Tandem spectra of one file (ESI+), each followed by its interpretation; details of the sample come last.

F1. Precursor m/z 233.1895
strong (>30%): 233.1892 [C16H25O+ (precursor)]
medium (5-30%): 113.0957 [C7H13O+] 119.0852 [C9H11+] 177.1270 [C12H17O+] 191.1425 [C13H19O+] 215.1788 [C16H23+]
weak (<5%): 95.0852 [C7H11+] 109.1009 [C8H13+] 121.1007 [C9H13+] 133.1010 [C10H13+] 135.1163 [C10H15+] 137.0960 [C9H13O+] 145.1008 [C11H13+] 149.1318 [C11H17+] 159.1163 [C12H15+] 163.1114 [C11H15O+] 173.1319 [C13H17+] 175.1479 [C13H19+] 187.1475 [C14H19+] 189.1634 [C14H21+] 191.1776 215.1425
Annotation: The ion is C16H25O+. (p = 1.00). Eluted at 9.8 min.

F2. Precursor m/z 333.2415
strong (>30%): 333.2417 [C21H33O3+ (precursor)]
medium (5-30%): 123.1165 [C9H15+] 127.0750 [C7H11O2+] 149.1320 [C11H17+] 155.0700 [C8H11O3+] 171.1012 [C9H15O3+] 201.1634 [C15H21+] 241.1946 [C18H25+] 259.2053 [C18H27O+] 273.2205 [C19H29O+] 283.2051 [C20H27O+] 301.2155 [C20H29O2+] 315.2314 [C21H31O2+]
weak (<5%): 95.0851 [C7H11+] 109.1009 [C8H13+] 121.1007 [C9H13+] 139.0750 [C8H11O2+] 157.0858 [C8H13O3+] 177.1631 [C13H21+] 205.1581 [C14H21O+] 237.1476 [C14H21O3+] 255.2097 [C19H27+]
Annotation: The ion is C21H33O3+. Class: Prenol lipids. (p = 1.00). Eluted at 10.0 min.

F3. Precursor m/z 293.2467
strong (>30%): 275.2363 [C19H31O+] 293.2468 [C19H33O2+ (precursor)]
medium (5-30%): 123.1165 [C9H15+] 127.1114 [C8H15O+] 149.1322 [C11H17+] 155.1063 [C9H15O2+] 167.1427 [C11H19O+] 179.1428 [C12H19O+] 201.1634 257.2259 [C19H29+]
weak (<5%): 109.1007 113.0957 [C7H13O+] 203.1790 [C15H23+]
Annotation: C19H33O2+; most likely C19H32O2 as [M+H]+. No structure assigned. (p = 0.90). Eluted at 10.2 min.

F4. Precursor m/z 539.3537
strong (>30%): 353.2289 [C18H34NaO5+] 507.3274 [C27H48NaO7+]
medium (5-30%): 539.3530 [C28H52NaO8+ (precursor)]
Annotation: The ion is C28H52NaO8+. (p = 0.97). Eluted at 10.4 min.
Structure candidates for C28H52O8 [M+Na]+, most likely first: 0.06 CC(C)OC(C)COC(=O)C(C)(C)OC1CCCCC(OC(C)(C)C(=O)OCC(C)OC(C)C)CC1 | 0.04 CC(C)OC(C)COC(=O)C(C)(C)OCC1CCC(COC(C)(C)C(=O)OCC(C)OC(C)C)CC1 | 0.90 something else

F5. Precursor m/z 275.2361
strong (>30%): 275.2365 [C19H31O+ (precursor)]
medium (5-30%): 257.2256 [C19H29+]
weak (<5%): 95.0853 [C7H11+] 99.0801 [C6H11O+] 109.1012 [C8H13+] 113.0955 [C7H13O+] 121.1008 [C9H13+] 123.1164 [C9H15+] 135.1167 [C10H15+] 147.1166 [C11H15+] 149.1319 [C11H17+] 163.1116 [C11H15O+] 163.1477 [C12H19+] 165.1270 [C11H17O+] 173.1322 [C13H17+] 175.1484 [C13H19+] 177.1642 [C13H21+] 179.1428 [C12H19O+] 187.1470 [C14H19+] 201.1627 [C15H21+] 219.1744 [C15H23O+] 257.1896
Annotation: The ion is C19H31O+. (p = 1.00). Eluted at 10.5 min.

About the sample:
Source given for the study: environmental samples
Acquired on: LTQ Orbitrap Elite
Method: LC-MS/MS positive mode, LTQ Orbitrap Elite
Setting: coastal air
Latitude and longitude as deposited: 32.63 N, 117.14 W
Material: aerosol
Data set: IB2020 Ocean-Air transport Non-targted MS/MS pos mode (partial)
